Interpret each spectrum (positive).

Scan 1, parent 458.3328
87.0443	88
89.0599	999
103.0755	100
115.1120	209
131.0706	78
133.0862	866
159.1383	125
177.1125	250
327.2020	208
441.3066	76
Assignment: Ion C21H48NO9+, likely [M+NH4]+ of C21H44O9; structure open. Eluted at 7.0 min.
Chance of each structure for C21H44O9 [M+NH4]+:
- CCCCOCC(C)OCCOCCOCCOCCOCCOCCOCCO (in silico) 0.10
- CCCCCOCCOCCOCCOCCOCCOCCOCCOCCO 0.10
- CCC(C)COCCOCCOCCOCCOCCOCCOCCOCCO 0.06
- CC(C)CCOCCOCCOCCOCCOCCOCCOCCOCCO 0.05
- something else 0.69
Annotated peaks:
- 87.0443 C4H7O2+
- 89.0599 C4H9O2+
- 103.0755 C5H11O2+
- 115.1120 C7H15O+
- 131.0706 C6H11O3+
- 159.1383 C9H19O2+
- 177.1125 C8H17O4+
- 327.2020 C14H31O8+
- 441.3066 C21H45O9+

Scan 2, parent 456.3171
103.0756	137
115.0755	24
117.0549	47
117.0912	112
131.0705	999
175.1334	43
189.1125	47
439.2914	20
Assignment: Ion C21H46NO9+, likely [M+NH4]+ of C21H42O9; structure open. Class: Organooxygen compounds. Eluted at 7.1 min.
Chance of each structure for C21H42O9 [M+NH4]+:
- CC(O)COC(C)COC(C)COC(C)COC(C)COC(C)COC(C)C(=O)O (in silico) 0.19
- CC(O)COC(C)COC(C)COC(C)COC(C)COC(C)COCCC(=O)O 0.08
- something else 0.73
Annotated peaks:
- 103.0756 C5H11O2+
- 117.0549 C5H9O3+
- 117.0912 C6H13O2+
- 131.0705 C6H11O3+
- 175.1334 C9H19O3+
- 189.1125 C9H17O4+

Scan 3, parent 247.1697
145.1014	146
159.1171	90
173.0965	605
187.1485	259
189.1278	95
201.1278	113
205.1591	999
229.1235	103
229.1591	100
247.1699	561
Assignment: The ion is C16H23O2+. Eluted at 7.1 min.
Annotated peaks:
- 145.1014 C11H13+
- 159.1171 C12H15+
- 173.0965 C12H13O+
- 187.1485 C14H19+
- 189.1278 C13H17O+
- 201.1278 C14H17O+
- 205.1591 C14H21O+
- 229.1591 C16H21O+
- 247.1699 C16H23O2+ precursor

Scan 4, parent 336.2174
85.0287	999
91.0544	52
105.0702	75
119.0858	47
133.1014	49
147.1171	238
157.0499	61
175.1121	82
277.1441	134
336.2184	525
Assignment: The ion is C19H30NO4+. Class: Fatty Acyls. Eluted at 7.1 min.
Annotated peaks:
- 85.0287 C4H5O2+
- 91.0544 C7H7+
- 105.0702 C8H9+
- 119.0858 C9H11+
- 147.1171 C11H15+
- 157.0499 C7H9O4+
- 175.1121 C12H15O+
- 277.1441 C16H21O4+
- 336.2184 C19H30NO4+ precursor

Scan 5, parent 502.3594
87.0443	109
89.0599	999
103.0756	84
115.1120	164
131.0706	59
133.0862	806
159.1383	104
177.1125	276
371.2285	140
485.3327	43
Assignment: Ion C23H52NO10+, likely [M+NH4]+ of C23H48O10; structure open. Class: Organooxygen compounds. Eluted at 7.1 min.
Chance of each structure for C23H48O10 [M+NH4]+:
- CCCCCOCCOCCOCCOCCOCCOCCOCCOCCOCCO 0.34
- CC(C)CCOCCOCCOCCOCCOCCOCCOCCOCCOCCO 0.15
- CCC(C)COCCOCCOCCOCCOCCOCCOCCOCCOCCO 0.11
- something else 0.40
Annotated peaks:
- 87.0443 C4H7O2+
- 89.0599 C4H9O2+
- 103.0756 C5H11O2+
- 115.1120 C7H15O+
- 131.0706 C6H11O3+
- 159.1383 C9H19O2+
- 177.1125 C8H17O4+
- 371.2285 C16H35O9+
- 485.3327 C23H49O10+

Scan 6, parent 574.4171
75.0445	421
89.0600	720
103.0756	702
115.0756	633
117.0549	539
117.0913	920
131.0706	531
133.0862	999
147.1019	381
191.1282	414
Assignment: Ion C27H60NO11+, likely [M+NH4]+ of C27H56O11; structure open. Class: Organooxygen compounds. Eluted at 7.2 min.
Annotated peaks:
- 75.0445 C3H7O2+
- 89.0600 C4H9O2+
- 103.0756 C5H11O2+
- 115.0756 C6H11O2+
- 117.0549 C5H9O3+
- 117.0913 C6H13O2+
- 131.0706 C6H11O3+
- 147.1019 C7H15O3+
- 191.1282 C9H19O4+

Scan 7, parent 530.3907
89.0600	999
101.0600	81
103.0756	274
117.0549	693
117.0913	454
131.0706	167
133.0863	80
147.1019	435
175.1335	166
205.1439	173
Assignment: Ion C25H56NO10+, likely [M+NH4]+ of C25H52O10; structure open. Class: Organooxygen compounds. Eluted at 7.2 min.
Annotated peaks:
- 89.0600 C4H9O2+
- 101.0600 C5H9O2+
- 103.0756 C5H11O2+
- 117.0549 C5H9O3+
- 117.0913 C6H13O2+
- 131.0706 C6H11O3+
- 147.1019 C7H15O3+
- 175.1335 C9H19O3+
- 205.1439 C10H21O4+

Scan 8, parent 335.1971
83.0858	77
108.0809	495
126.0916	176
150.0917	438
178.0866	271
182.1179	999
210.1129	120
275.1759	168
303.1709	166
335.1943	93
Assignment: The ion is C18H27N2O4+. Eluted at 7.2 min.
Annotated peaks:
- 83.0858 C6H11+
- 108.0809 C7H10N+
- 126.0916 C7H12NO+
- 150.0917 C9H12NO+
- 178.0866 C10H12NO2+
- 182.1179 C10H16NO2+
- 210.1129 C11H16NO3+
- 275.1759 C16H23N2O2+
- 303.1709 C17H23N2O3+
- 335.1943 C18H27N2O4+ precursor

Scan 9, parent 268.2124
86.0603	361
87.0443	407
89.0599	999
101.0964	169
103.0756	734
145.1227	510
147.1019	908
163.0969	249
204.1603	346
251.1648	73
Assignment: The ion is C12H30NO5+. Eluted at 7.2 min.
Annotated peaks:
- 87.0443 C4H7O2+
- 89.0599 C4H9O2+
- 101.0964 C6H13O+
- 103.0756 C5H11O2+
- 145.1227 C8H17O2+
- 147.1019 C7H15O3+
- 204.1603 C10H22NO3+

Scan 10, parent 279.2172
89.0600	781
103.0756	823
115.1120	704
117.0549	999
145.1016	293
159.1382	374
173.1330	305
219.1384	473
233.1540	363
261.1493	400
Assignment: Ion C14H31O5+, likely [M+H]+ of C14H30O5; structure open. Eluted at 7.2 min.
Chance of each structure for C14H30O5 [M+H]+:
- 1-[2-[2-[2-(2-methoxyethoxy)ethoxy]ethoxy]ethoxy]pentane, CCCCCOCCOCCOCCOCCOC 0.18
- COCCOCCOCCOCCOCCC(C)C 0.10
- something else 0.72
Annotated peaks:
- 89.0600 C4H9O2+
- 103.0756 C5H11O2+
- 115.1120 C7H15O+
- 117.0549 C5H9O3+
- 145.1016 C11H13+
- 159.1382 C9H19O2+

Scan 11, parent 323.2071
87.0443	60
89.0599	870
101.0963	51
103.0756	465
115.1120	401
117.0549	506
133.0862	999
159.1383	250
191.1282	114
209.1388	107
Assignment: Ion C15H31O7+, likely [M+H]+ of C15H30O7; structure open. Eluted at 7.2 min.
Chance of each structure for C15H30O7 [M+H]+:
- CCCCOCCOCCOCCOCCOCC(=O)OC 0.47
- CCCCOCCOCCOCCOCCOCCC(=O)O 0.03
- something else 0.50
Annotated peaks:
- 87.0443 C4H7O2+
- 89.0599 C4H9O2+
- 101.0963 C6H13O+
- 103.0756 C5H11O2+
- 115.1120 C7H15O+
- 117.0549 C5H9O3+
- 159.1383 C9H19O2+
- 191.1282 C9H19O4+
- 209.1388 C9H21O5+

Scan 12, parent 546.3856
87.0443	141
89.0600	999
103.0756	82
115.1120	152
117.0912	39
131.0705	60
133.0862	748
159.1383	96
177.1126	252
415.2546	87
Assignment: Ion C25H56NO11+, likely [M+NH4]+ of C25H52O11; structure open. Eluted at 7.2 min.
Chance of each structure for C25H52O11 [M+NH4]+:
- CCCCCOCCOCCOCCOCCOCCOCCOCCOCCOCCOCCO 0.22
- CC(C)CCOCCOCCOCCOCCOCCOCCOCCOCCOCCOCCO 0.19
- CCC(C)COCCOCCOCCOCCOCCOCCOCCOCCOCCOCCO 0.17
- something else 0.42
Annotated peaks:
- 87.0443 C4H7O2+
- 89.0600 C4H9O2+
- 103.0756 C5H11O2+
- 115.1120 C7H15O+
- 131.0705 C6H11O3+
- 159.1383 C9H19O2+
- 177.1126 C8H17O4+
- 415.2546 C18H39O10+

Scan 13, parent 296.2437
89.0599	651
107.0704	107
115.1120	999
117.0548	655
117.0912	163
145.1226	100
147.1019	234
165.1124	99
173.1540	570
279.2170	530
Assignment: Ion C14H34NO5+, likely [M+NH4]+ of C14H30O5; structure open. Class: Organooxygen compounds. Eluted at 7.3 min.
Chance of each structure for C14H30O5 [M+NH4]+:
- CCCCOCCCOCCCOCCOCCO (in silico) 0.10
- CCCCOCC(C)OCC(C)OCCOCCO (in silico) 0.03
- something else 0.87
Annotated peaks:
- 89.0599 C4H9O2+
- 107.0704 C4H11O3+
- 115.1120 C7H15O+
- 117.0548 C5H9O3+
- 117.0912 C6H13O2+
- 145.1226 C8H17O2+
- 147.1019 C7H15O3+
- 165.1124 C7H17O4+
- 279.2170 C14H31O5+

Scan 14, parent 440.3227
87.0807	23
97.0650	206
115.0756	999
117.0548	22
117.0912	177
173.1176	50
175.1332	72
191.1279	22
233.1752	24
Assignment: Ion C21H46NO8+, likely [M+NH4]+ of C21H42O8; structure open. Class: Organooxygen compounds. Eluted at 7.3 min.
Chance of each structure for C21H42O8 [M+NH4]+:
- CC(O)COC(C)COC(C)COC(C)COC(C)COC(C)COCC1CO1 (in silico) 0.13
- something else 0.87
Annotated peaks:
- 97.0650 C6H9O+
- 115.0756 C6H11O2+
- 117.0912 C6H13O2+
- 173.1176 C9H17O3+
- 175.1332 C9H19O3+

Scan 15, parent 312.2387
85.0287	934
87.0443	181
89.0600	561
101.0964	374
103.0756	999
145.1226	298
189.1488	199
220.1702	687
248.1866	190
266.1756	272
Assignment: Ion C14H34NO6+, likely [M+NH4]+ of C14H30O6; structure open. Eluted at 7.3 min.
Chance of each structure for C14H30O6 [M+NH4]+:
- 1-[2-[2-[2-(2,2-dimethoxyethoxy)ethoxy]ethoxy]ethoxy]butane, CCCCOCCOCCOCCOCC(OC)OC 0.18
- something else 0.82
Annotated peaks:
- 85.0287 C4H5O2+
- 87.0443 C4H7O2+
- 89.0600 C4H9O2+
- 101.0964 C6H13O+
- 103.0756 C5H11O2+
- 145.1226 C8H17O2+
- 248.1866 C12H26NO4+

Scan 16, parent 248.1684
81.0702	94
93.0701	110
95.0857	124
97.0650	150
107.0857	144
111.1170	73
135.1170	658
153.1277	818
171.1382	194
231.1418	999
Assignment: The ion is C12H26NO2S+. Eluted at 7.3 min.
Annotated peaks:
- 81.0702 C6H9+
- 93.0701 C7H9+
- 95.0857 C7H11+
- 97.0650 C6H9O+
- 107.0857 C8H11+
- 111.1170 C8H15+
- 135.1170 C10H15+
- 153.1277 C10H17O+
- 171.1382 C10H19O2+
- 231.1418 C12H23O2S+

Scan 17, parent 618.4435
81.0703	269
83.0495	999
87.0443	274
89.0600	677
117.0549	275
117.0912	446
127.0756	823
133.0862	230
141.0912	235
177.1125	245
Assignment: Ion C29H64NO12+, likely [M+NH4]+ of C29H60O12; structure open. Eluted at 7.3 min.
Annotated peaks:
- 81.0703 C6H9+
- 83.0495 C5H7O+
- 87.0443 C4H7O2+
- 89.0600 C4H9O2+
- 117.0549 C5H9O3+
- 117.0912 C6H13O2+
- 127.0756 C7H11O2+
- 141.0912 C8H13O2+
- 177.1125 C8H17O4+

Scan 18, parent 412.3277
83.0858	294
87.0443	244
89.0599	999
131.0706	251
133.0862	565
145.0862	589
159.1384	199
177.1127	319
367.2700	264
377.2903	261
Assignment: Ion C20H46NO7+, likely [M+NH4]+ of C20H42O7; structure open. Eluted at 7.4 min.
Annotated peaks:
- 83.0858 C6H11+
- 87.0443 C4H7O2+
- 89.0599 C4H9O2+
- 131.0706 C6H11O3+
- 145.0862 C7H13O3+
- 159.1384 C9H19O2+
- 177.1127 C8H17O4+
- 367.2700 C18H39O7+
- 377.2903 C20H41O6+

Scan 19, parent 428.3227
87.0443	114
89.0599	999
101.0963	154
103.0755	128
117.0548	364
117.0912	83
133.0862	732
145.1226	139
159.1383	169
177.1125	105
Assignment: Ion C20H46NO8+, likely [M+NH4]+ of C20H42O8; structure open. Class: Organooxygen compounds. Eluted at 7.4 min.
Annotated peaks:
- 87.0443 C4H7O2+
- 89.0599 C4H9O2+
- 101.0963 C6H13O+
- 103.0755 C5H11O2+
- 117.0548 C5H9O3+
- 117.0912 C6H13O2+
- 145.1226 C8H17O2+
- 159.1383 C9H19O2+
- 177.1125 C8H17O4+

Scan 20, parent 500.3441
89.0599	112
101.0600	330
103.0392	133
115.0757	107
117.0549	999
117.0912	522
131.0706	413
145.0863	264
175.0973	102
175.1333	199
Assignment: Ion C23H50NO10+, likely [M+NH4]+ of C23H46O10; structure open. Eluted at 7.4 min.
Annotated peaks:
- 89.0599 C4H9O2+
- 101.0600 C5H9O2+
- 103.0392 C4H7O3+
- 115.0757 C6H11O2+
- 117.0549 C5H9O3+
- 117.0912 C6H13O2+
- 131.0706 C6H11O3+
- 145.0863 C7H13O3+
- 175.0973 C8H15O4+
- 175.1333 C9H19O3+

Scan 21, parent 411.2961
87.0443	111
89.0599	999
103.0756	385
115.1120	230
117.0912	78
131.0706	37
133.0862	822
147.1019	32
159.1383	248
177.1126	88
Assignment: Ion C20H43O8+, likely [M+H]+ of C20H42O8; structure open. Class: Organooxygen compounds. Eluted at 7.4 min.
Annotated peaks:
- 87.0443 C4H7O2+
- 89.0599 C4H9O2+
- 103.0756 C5H11O2+
- 115.1120 C7H15O+
- 117.0912 C6H13O2+
- 159.1383 C9H19O2+
- 177.1126 C8H17O4+

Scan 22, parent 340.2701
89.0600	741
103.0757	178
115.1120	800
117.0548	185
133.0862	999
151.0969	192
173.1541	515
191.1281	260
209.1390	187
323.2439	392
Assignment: Ion C16H38NO6+, likely [M+NH4]+ of C16H34O6; structure open. Class: Organooxygen compounds. Eluted at 7.4 min.
Annotated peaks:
- 89.0600 C4H9O2+
- 103.0757 C5H11O2+
- 115.1120 C7H15O+
- 117.0548 C5H9O3+
- 151.0969 C6H15O4+
- 173.1541 C10H21O2+
- 209.1390 C9H21O5+
- 323.2439 C16H35O6+

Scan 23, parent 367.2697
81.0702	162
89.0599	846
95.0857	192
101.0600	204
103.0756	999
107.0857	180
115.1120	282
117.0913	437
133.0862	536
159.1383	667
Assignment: Ion C18H39O7+, likely [M+H]+ of C18H38O7; structure open. Class: Organooxygen compounds. Eluted at 7.4 min.
Annotated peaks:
- 81.0702 C6H9+
- 89.0599 C4H9O2+
- 95.0857 C7H11+
- 101.0600 C5H9O2+
- 103.0756 C5H11O2+
- 107.0857 C8H11+
- 115.1120 C7H15O+
- 117.0913 C6H13O2+
- 159.1383 C9H19O2+

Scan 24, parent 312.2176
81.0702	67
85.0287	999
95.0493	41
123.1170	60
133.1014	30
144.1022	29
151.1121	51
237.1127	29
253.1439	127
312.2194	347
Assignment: [M+H]+ of CAR 10:2, C17H29NO4 (rule-based lipid annotation). Eluted at 7.4 min.
Annotated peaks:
- 81.0702 C6H9+
- 85.0287 C4H5O2+
- 95.0493 C6H7O+
- 123.1170 C9H15+
- 151.1121 C10H15O+
- 253.1439 C14H21O4+
- 312.2194 C17H30NO4+ precursor

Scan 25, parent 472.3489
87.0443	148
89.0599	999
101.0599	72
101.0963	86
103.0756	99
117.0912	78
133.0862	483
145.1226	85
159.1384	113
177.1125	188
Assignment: Ion C22H50NO9+, likely [M+NH4]+ of C22H46O9; structure open. Class: Organooxygen compounds. Eluted at 7.5 min.
Annotated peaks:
- 87.0443 C4H7O2+
- 89.0599 C4H9O2+
- 101.0599 C5H9O2+
- 101.0963 C6H13O+
- 103.0756 C5H11O2+
- 117.0912 C6H13O2+
- 145.1226 C8H17O2+
- 159.1384 C9H19O2+
- 177.1125 C8H17O4+

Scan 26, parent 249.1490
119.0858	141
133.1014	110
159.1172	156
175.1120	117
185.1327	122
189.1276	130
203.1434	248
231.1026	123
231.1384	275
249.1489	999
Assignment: Ion C15H21O3+, likely [M+H]+ of C15H20O3; structure open. Eluted at 7.5 min.
Annotated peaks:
- 119.0858 C9H11+
- 159.1172 C12H15+
- 175.1120 C12H15O+
- 185.1327 C14H17+
- 189.1276 C13H17O+
- 203.1434 C14H19O+
- 231.1384 C15H19O2+
- 249.1489 C15H21O3+ precursor

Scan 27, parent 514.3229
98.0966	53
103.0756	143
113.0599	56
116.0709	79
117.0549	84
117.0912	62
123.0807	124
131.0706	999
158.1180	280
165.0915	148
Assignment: The ion is C23H48NO11+. Eluted at 7.5 min.
Annotated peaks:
- 103.0756 C5H11O2+
- 113.0599 C6H9O2+
- 117.0549 C5H9O3+
- 117.0912 C6H13O2+
- 123.0807 C8H11O+
- 131.0706 C6H11O3+
- 158.1180 C8H16NO2+
- 165.0915 C10H13O2+

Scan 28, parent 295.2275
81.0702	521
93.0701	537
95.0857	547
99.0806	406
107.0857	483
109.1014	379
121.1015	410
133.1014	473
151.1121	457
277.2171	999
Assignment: The ion is C18H31O3+. Eluted at 7.5 min.
Annotated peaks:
- 81.0702 C6H9+
- 93.0701 C7H9+
- 95.0857 C7H11+
- 99.0806 C6H11O+
- 107.0857 C8H11+
- 109.1014 C8H13+
- 121.1015 C9H13+
- 151.1121 C10H15O+
- 277.2171 C18H29O2+

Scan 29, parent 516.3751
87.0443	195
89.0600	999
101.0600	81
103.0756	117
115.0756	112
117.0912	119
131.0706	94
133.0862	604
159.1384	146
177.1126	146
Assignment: Ion C24H54NO10+, likely [M+NH4]+ of C24H50O10; structure open. Class: Organooxygen compounds. Eluted at 7.5 min.
Annotated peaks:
- 87.0443 C4H7O2+
- 89.0600 C4H9O2+
- 101.0600 C5H9O2+
- 103.0756 C5H11O2+
- 115.0756 C6H11O2+
- 117.0912 C6H13O2+
- 131.0706 C6H11O3+
- 159.1384 C9H19O2+
- 177.1126 C8H17O4+

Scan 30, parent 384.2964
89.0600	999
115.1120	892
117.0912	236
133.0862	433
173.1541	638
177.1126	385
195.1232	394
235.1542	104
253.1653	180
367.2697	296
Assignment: Ion C18H42NO7+, likely [M+NH4]+ of C18H38O7; structure open. Class: Organooxygen compounds. Eluted at 7.5 min.
Annotated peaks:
- 89.0600 C4H9O2+
- 115.1120 C7H15O+
- 117.0912 C6H13O2+
- 173.1541 C10H21O2+
- 177.1126 C8H17O4+
- 195.1232 C8H19O5+
- 253.1653 C11H25O6+
- 367.2697 C18H39O7+

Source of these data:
Source given for the study: environmental samples
Mass spectrometer: Q Exactive
Preparation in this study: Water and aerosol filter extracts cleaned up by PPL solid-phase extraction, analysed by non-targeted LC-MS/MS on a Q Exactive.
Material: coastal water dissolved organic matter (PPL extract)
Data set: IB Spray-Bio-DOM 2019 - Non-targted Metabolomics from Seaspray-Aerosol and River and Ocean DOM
